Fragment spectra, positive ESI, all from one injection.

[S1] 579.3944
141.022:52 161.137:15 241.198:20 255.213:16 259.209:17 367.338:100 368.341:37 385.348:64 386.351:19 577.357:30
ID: Composition C33H55O8+; not identified further. Likely class: Steroids and steroid derivatives. tR 6.9 min.
Assigned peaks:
241.198 C18H25+
255.213 C19H27+
259.209 C18H27O+
367.338 C27H43+
385.348 C27H45O+ (C6H10O7 lost)

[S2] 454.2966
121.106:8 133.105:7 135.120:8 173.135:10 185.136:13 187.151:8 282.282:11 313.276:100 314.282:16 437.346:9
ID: lysophosphatidylethanolamine; LPE 16:0; C21H44NO7P; [M+H]+. tR 6.7 min.
Assigned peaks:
173.135 C13H17+
187.151 C14H19+
282.282 C18H36NO+ (C3H9O6P lost)
313.276 C19H37O3+ (C2H8NO4P lost)

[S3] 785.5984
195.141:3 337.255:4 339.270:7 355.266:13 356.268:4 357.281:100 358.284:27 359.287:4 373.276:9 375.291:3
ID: Composition C48H81O8+; not identified further. Likely class: Steroids and steroid derivatives. tR 6.2 min.
Structure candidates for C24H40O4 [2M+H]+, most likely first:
Deoxycholic acid, CC(CCC(=O)O)C1CCC2C3CCC4CC(O)CCC4(C)C3CC(O)C12C (30%)
ChenoDeoxyCholic acid, CC(CCC(=O)O)C1CCC2C3C(O)CC4CC(O)CCC4(C)C3CCC12C (13%)
Hyodeoxycholic acid, CC(CCC(=O)O)C1CCC2C3CC(O)C4CC(O)CCC4(C)C3CCC12C (5%)
CC(CCC(=O)O)C1CCC2C3CCC4CC(O)CCC4(C)C3C(O)CC12C (4%)
1beta,3alpha-Dihydroxy-5beta-cholan-24-oic Acid, CC(CCC(=O)O)C1CCC2C3CCC4CC(O)CC(O)C4(C)C3CCC12C (3%)
not listed (45%)
Assigned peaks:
339.270 C24H35O+
355.266 C24H35O2+
357.281 C24H37O2+
373.276 C24H37O3+

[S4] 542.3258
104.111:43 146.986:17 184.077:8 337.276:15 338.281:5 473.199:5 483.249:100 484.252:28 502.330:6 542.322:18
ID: Ion C26H50NNaO7P+, likely [M+Na]+ of C26H50NO7P; structure open. Likely class: Glycerophospholipids. tR 6.5 min.
Assigned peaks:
146.986 C4H4O4P+
184.077 C12H10NO+
483.249 C23H41NaO7P+ (C3H9N lost)
542.322 precursor

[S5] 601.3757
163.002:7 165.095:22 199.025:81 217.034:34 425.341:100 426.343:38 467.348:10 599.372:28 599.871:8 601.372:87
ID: Composition C33H54NaO8+; not identified further. Likely class: Steroids and steroid derivatives. This ion alone may not settle the call. tR 6.9 min.
Assigned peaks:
199.025 C8H7O6+
425.341 C27H46NaO2+ (C6H8O6 lost)
467.348 C29H48NaO3+ (C4H6O5 lost)
601.372 precursor

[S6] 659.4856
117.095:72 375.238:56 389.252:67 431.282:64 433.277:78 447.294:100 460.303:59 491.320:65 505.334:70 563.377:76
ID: No confident match or formula. tR 10.7 min.

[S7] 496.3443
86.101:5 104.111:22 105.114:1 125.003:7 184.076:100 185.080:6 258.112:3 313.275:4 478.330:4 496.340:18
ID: Composition C24H51NO7P+; not identified further. Likely class: Glycerophospholipids. tR 6.7 min.
Assigned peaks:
184.076 C12H10NO+
313.275 C19H37O3+ (C5H14NO4P lost)
496.340 precursor

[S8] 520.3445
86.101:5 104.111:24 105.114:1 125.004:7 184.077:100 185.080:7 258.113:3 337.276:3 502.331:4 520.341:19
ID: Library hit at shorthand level: LPC 18:2 | C26H50NO7P | [M+H]+. (lysophosphatidylcholine). tR 6.5 min.
Assigned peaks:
184.077 C12H10NO+
502.331 C26H49NO6P+ (H2O lost)
520.341 precursor

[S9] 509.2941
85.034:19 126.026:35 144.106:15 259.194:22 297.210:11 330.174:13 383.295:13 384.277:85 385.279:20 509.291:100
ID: Ion C23H45N2O8S+, likely [M+H]+ of C23H44N2O8S; structure open. Likely class: Fatty Acyls. tR 4.4 min.
Structure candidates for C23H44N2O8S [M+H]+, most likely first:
C[N+](C)(C)CC(CC(=O)[O-])OC(=O)CCCCCCCCCCCCC(=O)NCCS(=O)(=O)O (in silico) (22%)
not listed (78%)
Assigned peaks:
330.174 C16H28NO4S+ (C7H17NO4 lost)
383.295 C21H39N2O4+ (C2H6O4S lost)
384.277 C21H38NO5+ (C2H7NO3S lost)
509.291 precursor

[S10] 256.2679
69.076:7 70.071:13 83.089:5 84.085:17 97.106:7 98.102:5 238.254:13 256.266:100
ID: Not annotated. tR 8.8 min.

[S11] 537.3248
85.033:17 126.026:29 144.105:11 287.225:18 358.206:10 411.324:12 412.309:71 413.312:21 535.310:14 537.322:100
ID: Ion C25H49N2O8S+, likely [M+H]+ of C25H48N2O8S; structure open. Likely class: Fatty Acyls. tR 4.9 min.
Structure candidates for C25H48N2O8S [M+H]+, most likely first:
C[N+](C)(C)CC(CC(=O)[O-])OC(=O)CCCCCCCCCCCCCCC(=O)NCCS(=O)(=O)O (in silico) (22%)
not listed (78%)
Assigned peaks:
287.225 C16H31O4+
358.206 C18H32NO4S+ (C7H17NO4 lost)
411.324 C23H43N2O4+ (C2H6O4S lost)
412.309 C23H42NO5+ (C2H7NO3S lost)
537.322 precursor

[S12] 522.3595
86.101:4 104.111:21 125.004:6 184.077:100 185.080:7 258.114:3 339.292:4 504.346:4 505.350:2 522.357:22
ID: Composition C26H53NO7P+; not identified further. Likely class: Glycerophospholipids. tR 6.8 min.
Assigned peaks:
184.077 C12H10NO+
339.292 C21H39O3+ (C5H14NO4P lost)
504.346 C26H51NO6P+ (H2O lost)
522.357 precursor

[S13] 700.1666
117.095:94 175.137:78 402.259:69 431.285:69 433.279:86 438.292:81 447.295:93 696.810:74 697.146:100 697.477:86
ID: C34H39BrF3KNO4+ fits the precursor and fragments; [M+K]+ of C34H39BrF3NO4. Structure not assigned. tR 11.0 min.

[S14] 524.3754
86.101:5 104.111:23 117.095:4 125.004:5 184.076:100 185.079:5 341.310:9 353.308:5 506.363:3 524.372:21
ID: Composition C26H55NO7P+; not identified further. Likely class: Glycerophospholipids. tR 7.4 min.
Assigned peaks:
184.076 C12H10NO+
353.308 C22H41O3+ (C4H14NO4P lost)
524.372 precursor

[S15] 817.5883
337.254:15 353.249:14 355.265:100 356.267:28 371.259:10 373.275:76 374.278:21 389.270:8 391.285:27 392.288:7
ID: Composition C48H81O10+; not identified further. Likely class: Steroids and steroid derivatives. tR 5.2 min.
Structure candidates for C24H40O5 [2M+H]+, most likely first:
cholic acid, CC(CCC(=O)O)C1CCC2C3C(O)CC4CC(O)CCC4(C)C3CC(O)C12C (30%)
not listed (70%)
Assigned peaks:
337.254 C24H33O+
353.249 C24H33O2+
355.265 C24H35O2+
371.259 C24H35O3+
373.275 C24H37O3+
389.270 C24H37O4+
391.285 C24H39O4+

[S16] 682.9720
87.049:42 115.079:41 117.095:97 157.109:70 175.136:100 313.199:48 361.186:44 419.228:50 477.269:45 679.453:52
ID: Unassigned. tR 8.2 min.

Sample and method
Organism or sample type: Mus musculus
Acquired on: impact
Study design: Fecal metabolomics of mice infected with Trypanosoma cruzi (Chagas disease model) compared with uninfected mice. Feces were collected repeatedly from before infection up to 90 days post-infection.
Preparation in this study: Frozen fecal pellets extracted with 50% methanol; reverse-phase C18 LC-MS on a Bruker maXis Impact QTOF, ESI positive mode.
Extract: 50% methanol
Latitude and longitude as deposited: 32.84 N, 117.26 W
Infection phase: pre
Method: LC-MS C18 positive ESI, maXis Impact
Time: day 0 post-infection
Health: Chagas disease (infected)
Material: feces
Treatment: Trypanosoma cruzi infection (CL+Luc)
